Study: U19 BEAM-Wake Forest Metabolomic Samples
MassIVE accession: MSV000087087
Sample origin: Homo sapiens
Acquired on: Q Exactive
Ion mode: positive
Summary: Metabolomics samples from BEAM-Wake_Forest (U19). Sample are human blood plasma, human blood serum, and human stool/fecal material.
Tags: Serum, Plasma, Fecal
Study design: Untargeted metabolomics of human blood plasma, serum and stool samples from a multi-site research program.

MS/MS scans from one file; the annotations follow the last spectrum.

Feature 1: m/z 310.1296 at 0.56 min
165.0549 = 100 C9H9O3+
136.0762 = 88 C8H10NO+
182.0818 = 74 C9H12NO3+
84.0446 = 32 C4H6NO+
130.0504 = 21 C5H8NO3+
123.0442 = 20 C7H7O2+
202.0870 = 15 C12H12NO2+
119.0494 = 11 C8H7O+
147.0448 = 10 C9H7O2+
292.1179 = 9 C15H18NO5+ (loss of H2O)
120.0811 = 9 C8H10N+
248.0918 = 7 C13H14NO4+ (loss of C2H6O2)
183.0854 = 7
294.0978 = 6 C14H16NO6+ (loss of CH4)
251.0080 = 6
246.1138 = 5 C14H16NO3+ (loss of CH2O2 + H2O)
137.0797 = 4
111.9781 = 4
62.0682 = 3
Feature 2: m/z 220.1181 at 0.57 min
90.0550 = 100 C3H8NO2+
202.1079 = 32 C9H16NO4+ (loss of H2O)
220.1181 = 32 precursor
184.0972 = 23 C9H14NO3+ (loss of 2 H2O)
175.0869 = 21
116.0344 = 15 C4H6NO3+
124.0760 = 11 C7H10NO+ (loss of C2H8O4)
72.0447 = 9 C3H6NO+
98.0237 = 8 C4H4NO2+
158.0602 = 8
85.0649 = 7 C5H9O+
142.0866 = 7 C7H12NO2+ (loss of C2H6O3)
103.0755 = 6 C5H11O2+
95.0492 = 4 C6H7O+
130.0656 = 4
203.1113 = 4
174.1127 = 3 C8H16NO3+ (loss of CH2O2)
91.0583 = 3
69.0702 = 3 C5H9+
Feature 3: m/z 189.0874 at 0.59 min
102.0551 = 100 C4H8NO2+ (loss of C3H5NO2)
56.0500 = 20 C3H6N+
189.0874 = 17 precursor
143.0818 = 13 C6H11N2O2+ (loss of CH2O2)
58.0656 = 12 C3H8N+
132.0659 = 7 C5H10NO3+ (loss of C2H3NO)
160.0605 = 5 C6H10NO4+ (loss of CH3N)
114.0552 = 5 C5H8NO2+ (loss of C2H5NO2)
70.0655 = 5 C4H8N+
103.0584 = 5
130.0741 = 4
84.0684 = 3
Feature 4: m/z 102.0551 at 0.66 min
85.0285 = 100 C4H5O2+ (loss of NH3)
56.0500 = 69 C3H6N+ (loss of CH2O2)
102.0550 = 35 precursor
60.0448 = 29 C2H6NO+ (loss of C2H2O)
56.9653 = 28
74.0967 = 27
57.0340 = 19 C3H5O+ (loss of CH3NO)
58.0656 = 18 C3H8N+ (loss of CO2)
74.0603 = 17 C3H8NO+ (loss of CO)
79.0181 = 16
72.0811 = 12
84.0445 = 9 C4H6NO+ (loss of H2O)
70.0129 = 9
61.0401 = 8
97.0077 = 7
71.0607 = 7
57.0704 = 7
88.0232 = 6
72.0447 = 6 C3H6NO+ (loss of CH2O)
59.0608 = 4
55.0547 = 4
86.0601 = 4
86.0319 = 4
Feature 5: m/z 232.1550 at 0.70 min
85.0285 = 100 C4H5O2+
232.1545 = 34 precursor
173.0812 = 14 C8H13O4+ (loss of C3H9N)
60.0812 = 11 C3H10N+
86.0319 = 6
102.0551 = 4
130.0503 = 4
Feature 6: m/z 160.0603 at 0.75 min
132.0659 = 100 C5H10NO3+ (loss of CO)
86.0602 = 43 C4H8NO+ (loss of C2H2O3)
129.0661 = 40
114.0552 = 33 C5H8NO2+ (loss of CH2O2)
88.0394 = 25 C3H6NO2+ (loss of C3H4O2)
102.0551 = 22 C4H8NO2+ (loss of C2H2O2)
74.0603 = 21 C3H8NO+ (loss of C3H2O3)
160.0605 = 19 precursor
60.0449 = 15 C2H6NO+
56.0500 = 14 C3H6N+
130.0503 = 9 C5H8NO3+ (loss of CH2O)
133.0692 = 6
130.0696 = 4
131.0818 = 4
Feature 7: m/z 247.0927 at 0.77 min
160.0605 = 100 C6H10NO4+ (loss of C3H5NO2)
132.0659 = 78 C5H10NO3+
114.0552 = 16 C5H8NO2+
102.0551 = 15 C4H8NO2+
247.0926 = 11 precursor
116.0709 = 9 C5H10NO2+
86.0602 = 9 C4H8NO+
88.0394 = 8 C3H6NO2+
161.0638 = 7
188.0796 = 6
74.0603 = 5 C3H8NO+
133.0692 = 4
Feature 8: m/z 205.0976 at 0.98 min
188.0710 = 100 C11H10NO2+ (loss of NH3)
146.0603 = 84 C9H8NO+ (loss of C2H5NO)
189.0744 = 14
144.0811 = 13 C10H10N+ (loss of CH3NO2)
159.0917 = 9 C10H11N2+ (loss of CH2O2)
147.0636 = 9
118.0653 = 8 C8H8N+ (loss of C3H5NO2)
132.0811 = 5 C9H10N+ (loss of C2H3NO2)
170.0602 = 4 C11H8NO+ (loss of H2O + NH3)
Feature 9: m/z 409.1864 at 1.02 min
188.0711 = 100 C11H10NO2+
205.0975 = 37 C11H13N2O2+
146.0604 = 17 C9H8NO+
189.0744 = 14
206.1007 = 4
144.0812 = 3
Feature 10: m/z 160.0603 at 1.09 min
132.0659 = 100 C5H10NO3+ (loss of CO)
129.0662 = 59
86.0602 = 46 C4H8NO+ (loss of C2H2O3)
114.0552 = 36 C5H8NO2+ (loss of CH2O2)
102.0551 = 28 C4H8NO2+ (loss of C2H2O2)
88.0394 = 26 C3H6NO2+ (loss of C3H4O2)
74.0603 = 25 C3H8NO+ (loss of C3H2O3)
160.0605 = 19 precursor
130.0503 = 16 C5H8NO3+ (loss of CH2O)
56.0500 = 14 C3H6N+
60.0449 = 12 C2H6NO+
113.9640 = 10
118.0653 = 9
133.0692 = 7
130.0696 = 6
131.0818 = 6
72.0447 = 3
72.0811 = 3
Feature 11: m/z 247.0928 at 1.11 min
160.0606 = 100 C6H10NO4+ (loss of C3H5NO2)
132.0659 = 82 C5H10NO3+
114.0553 = 17 C5H8NO2+
102.0551 = 15 C4H8NO2+
247.0925 = 12 precursor
86.0602 = 12 C4H8NO+
116.0708 = 10 C5H10NO2+
161.0640 = 7
88.0394 = 7 C3H6NO2+
188.0796 = 7
74.0604 = 5 C3H8NO+
124.0872 = 5
133.0694 = 4
Feature 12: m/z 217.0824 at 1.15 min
130.0502 = 100 C5H8NO3+ (loss of C3H5NO2)
189.0875 = 27 C7H13N2O4+ (loss of CO)
102.0551 = 26 C4H8NO2+
200.1285 = 14
143.0818 = 13 C6H11N2O2+ (loss of C2H2O3)
56.0499 = 10 C3H6N+
131.0536 = 5
217.0817 = 4 precursor
160.0605 = 3
58.0656 = 3
Feature 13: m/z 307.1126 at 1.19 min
160.0605 = 100 C6H10NO4+
174.0764 = 72 C7H12NO4+
132.0659 = 45 C5H10NO3+
146.0814 = 38 C6H12NO3+
130.0503 = 29 C5H8NO3+
307.1136 = 12 precursor
102.0550 = 12 C4H8NO2+
175.0799 = 7
261.1085 = 6 C10H17N2O6+ (loss of CH2O2)
300.7040 = 5
128.0709 = 4 C6H10NO2+
269.8938 = 4
268.2670 = 4
56.0500 = 4
88.0758 = 4
84.8883 = 4
111.9817 = 4
147.0852 = 3
64.9952 = 3
Feature 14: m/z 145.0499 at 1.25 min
99.0442 = 100 C5H7O2+ (loss of CH2O2)
71.0494 = 24 C4H7O+ (loss of C2H2O3)
100.1121 = 20
127.0393 = 20 C6H7O3+ (loss of H2O)
145.0499 = 15 precursor
81.0337 = 13 C5H5O+ (loss of CH2O2 + H2O)
85.0285 = 11 C4H5O2+ (loss of C2H4O2)
122.0195 = 10
84.9598 = 6
128.0709 = 5
100.0475 = 5
111.0442 = 5
110.0603 = 4
83.0493 = 4 C5H7O+ (loss of CH2O3)
57.0340 = 4
88.0394 = 4
98.0601 = 4
102.0551 = 4
100.0758 = 3
84.0446 = 3
72.0810 = 3
53.0391 = 3
Feature 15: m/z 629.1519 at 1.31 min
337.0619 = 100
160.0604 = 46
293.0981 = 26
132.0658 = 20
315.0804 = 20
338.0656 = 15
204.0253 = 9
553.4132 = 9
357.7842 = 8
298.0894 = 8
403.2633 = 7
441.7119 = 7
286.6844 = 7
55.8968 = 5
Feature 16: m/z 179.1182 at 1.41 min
137.1077 = 100 C8H13N2+ (loss of C2H2O)
161.1074 = 88 C10H13N2+ (loss of H2O)
179.1182 = 18 precursor
162.1107 = 10
138.1110 = 10
120.0810 = 6 C8H10N+ (loss of C2H5NO)
Feature 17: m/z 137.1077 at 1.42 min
137.1078 = 100 precursor
120.0810 = 40 C8H10N+ (loss of NH3)
110.0603 = 14
128.9511 = 9
55.9349 = 7
91.0543 = 6 C7H7+ (loss of CH6N2)
93.0699 = 6 C7H9+ (loss of CH4N2)
113.9640 = 6
67.0546 = 6 C5H7+ (loss of C3H6N2)
96.0445 = 6
94.0653 = 4 C6H8N+ (loss of C2H5N)
116.9721 = 4
120.0448 = 4
95.0858 = 4 C7H11+ (loss of CH2N2)
122.0839 = 3
68.0498 = 3 C4H6N+ (loss of C4H7N)
72.9374 = 3
79.0545 = 3 C6H7+ (loss of C2H6N2)
83.0603 = 3 C4H7N2+ (loss of C4H6)
121.0840 = 3
95.0491 = 3
84.0514 = 3
81.0703 = 3 C6H9+ (loss of C2H4N2)
122.0598 = 3
121.0284 = 2
80.0220 = 2
Feature 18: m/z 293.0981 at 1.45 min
160.0604 = 100 C6H10NO4+
132.0658 = 59 C5H10NO3+
293.0979 = 10 precursor
161.0637 = 7
114.0552 = 6 C5H8NO2+
86.0601 = 5 C4H8NO+
88.0393 = 4 C3H6NO2+
133.0691 = 3
Feature 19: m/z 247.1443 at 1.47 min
188.0710 = 100 C11H10NO2+ (loss of C3H9N)
60.0812 = 59 C3H10N+ protonated trimethylamine
146.0603 = 45 C9H8NO+
189.0744 = 14
144.0811 = 7 C10H10N+
147.0636 = 5
247.1443 = 4 precursor
118.0653 = 4 C8H8N+
Feature 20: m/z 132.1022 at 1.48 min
86.0965 = 100 C5H12N+ (loss of CH2O2)
72.9374 = 19
113.9639 = 12
88.0394 = 9 C3H6NO2+ (loss of C3H8)
88.0043 = 9
89.0020 = 7
90.9477 = 6
87.0998 = 6
132.1023 = 5 precursor
60.0449 = 5 C2H6NO+ (loss of C4H8O)
56.0500 = 5 C3H6N+ (loss of C3H8O2)
69.0703 = 5 C5H9+ (loss of CH5NO2)
102.0551 = 4 C4H8NO2+ (loss of C2H6)
86.0602 = 4
74.0603 = 4
72.0811 = 4
122.0197 = 4
115.9644 = 3
70.0654 = 3
Feature 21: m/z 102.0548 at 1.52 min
85.0286 = 100 C4H5O2+ (loss of NH3)
102.0551 = 27 precursor
60.0449 = 26 C2H6NO+ (loss of C2H2O)
56.9653 = 26
74.0967 = 23
57.0340 = 17 C3H5O+ (loss of CH3NO)
79.0181 = 14
56.0500 = 14 C3H6N+ (loss of CH2O2)
97.0077 = 13
84.0446 = 12 C4H6NO+ (loss of H2O)
58.0656 = 10 C3H8N+ (loss of CO2)
61.0401 = 9
57.0704 = 8
84.9599 = 7
70.0129 = 7
74.0604 = 6 C3H8NO+ (loss of CO)
78.9973 = 6
60.0561 = 5
59.0609 = 4
88.0232 = 4
72.0811 = 4
86.0319 = 4
90.0008 = 4
86.0601 = 3
55.0548 = 3
Feature 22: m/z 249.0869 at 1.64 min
188.0711 = 100 C11H10NO2+ (loss of CH3NO2)
146.0604 = 50 C9H8NO+
74.0240 = 18 C2H4NO2+
176.0712 = 17 C10H10NO2+ (loss of C2H3NO2)
189.0745 = 16
116.0707 = 13
159.0919 = 13 C10H11N2+ (loss of C2H2O4)
130.0506 = 12 C5H8NO3+
232.0597 = 10
132.0810 = 10 C9H10N+
102.0550 = 9 C4H8NO2+
205.0972 = 8 C11H13N2O2+ (loss of CO2)
144.0812 = 8 C10H10N+
120.0323 = 6
89.9959 = 5

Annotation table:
1 (310.1296): C15H20NO6+; most likely C15H19NO6 as [M+H]+. No structure assigned. (p = 0.95).
Ranked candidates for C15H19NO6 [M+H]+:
CC(CCC(=O)NC(Cc1ccc(O)cc1)C(=O)O)C(=O)O (in silico) 0.07
O=C(O)CCCCC(=O)NC(Cc1ccc(O)cc1)C(=O)O (in silico) 0.07
other 0.86
2 (220.1181): [M+H]+, C9H17NO5, CC(C)(CO)C(O)C(=O)NCCC(=O)O, pantothenic acid [level 2]
3 (189.0874): Composition C7H13N2O4+; not identified further. Likely class: Carboxylic acids and derivatives. Possibly formed in the source.
4 (102.0551): Composition C4H8NO2+; not identified further. Possibly formed in the source. (p = 0.99)
5 (232.1550): [M+H]+ of CAR 4:0, C11H21NO4; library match, given at the level the spectrum supports.
6 (160.0603): Composition C6H10NO4+; not identified further. Possibly formed in the source. (p = 0.98)
7 (247.0927): Composition C9H15N2O6+; not identified further. Likely class: Carboxylic acids and derivatives.
Ranked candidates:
O=C(O)CN(CO)CCN(CC(=O)O)CC(=O)O as [M+H-H2O]+ 0.17
C=[N+](CCN(CC(=O)O)CC(=O)O)CC(=O)O as [M]+ 0.06
other 0.77
8 (205.0976): Tryptophan, C11H12N2O2, [M+H]+, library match (level 2). SMILES NC(Cc1c[nH]c2ccccc12)C(=O)O The isomer O=C(O)CNCc1c[nH]c2ccccc12 fits about as well.
9 (409.1864): Composition C22H25N4O4+; not identified further.
Ranked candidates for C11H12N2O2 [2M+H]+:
Tryptophan, NC(Cc1c[nH]c2ccccc12)C(=O)O 0.30
other 0.70
10 (160.0603): Composition C6H10NO4+; not identified further. Possibly formed in the source.
11 (247.0928): Composition C9H15N2O6+; not identified further.
Ranked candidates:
O=C(O)CN(CO)CCN(CC(=O)O)CC(=O)O as [M+H-H2O]+ 0.17
C=[N+](CCN(CC(=O)O)CC(=O)O)CC(=O)O as [M]+ 0.06
other 0.77
12 (217.0824): Composition C8H13N2O5+; not identified further. (p = 0.98)
13 (307.1126): C11H19N2O8+; most likely C11H18N2O8 as [M+H]+. No structure assigned.
Ranked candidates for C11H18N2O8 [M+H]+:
CC(C(=O)O)N(CCN(CC(=O)O)CC(=O)O)CC(=O)O 0.14
COC(=O)CN(CCN(CC(=O)O)CC(=O)O)CC(=O)O (in silico) 0.04
CC(CN(CC(=O)O)CC(=O)O)N(CC(=O)O)CC(=O)O 0.03
other 0.79
14 (145.0499): Composition C6H9O4+; not identified further.
15 (629.1519): Not annotated.
16 (179.1182): Composition C10H15N2O+; not identified further.
17 (137.1077): Composition C8H13N2+; not identified further. Possibly formed in the source. (p = 0.99)
18 (293.0981): C10H16N2O8, seen as [M+H]+. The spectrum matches EDTA, O=C(O)CN(CCN(CC(=O)O)CC(=O)O)CC(=O)O (MSI level 2). A positional isomer or stereoisomer could give the same spectrum.
19 (247.1443): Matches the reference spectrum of Hypaphorine. Formula C14H18N2O2, ion [M+H]+, structure C[N+](C)(C)C(Cc1c[nH]c2ccccc12)C(=O)[O-].
20 (132.1022): C6H14NO2+; most likely C6H13NO2 as [M+H]+. No structure assigned. (p = 0.96).
Ranked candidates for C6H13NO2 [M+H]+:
Leucine, CC(C)CC(N)C(=O)O 0.22
Isoleucine, CCC(C)C(N)C(=O)O 0.12
Norleucine, CCCCC(N)C(=O)O 0.05
other 0.61
21 (102.0548): Composition C4H8NO2+; not identified further. Possibly formed in the source. (p = 0.99)
22 (249.0869): C12H13N2O4+; most likely C12H12N2O4 as [M+H]+. No structure assigned.
Ranked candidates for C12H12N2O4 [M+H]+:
3-(2-amino-2-carboxyethyl)indole-1-carboxylic acid, NC(Cc1cn(C(=O)O)c2ccccc12)C(=O)O 0.35
2-(carboxyamino)-3-(1H-indol-3-yl)propanoic acid, O=C(O)NC(Cc1c[nH]c2ccccc12)C(=O)O 0.14
other 0.51
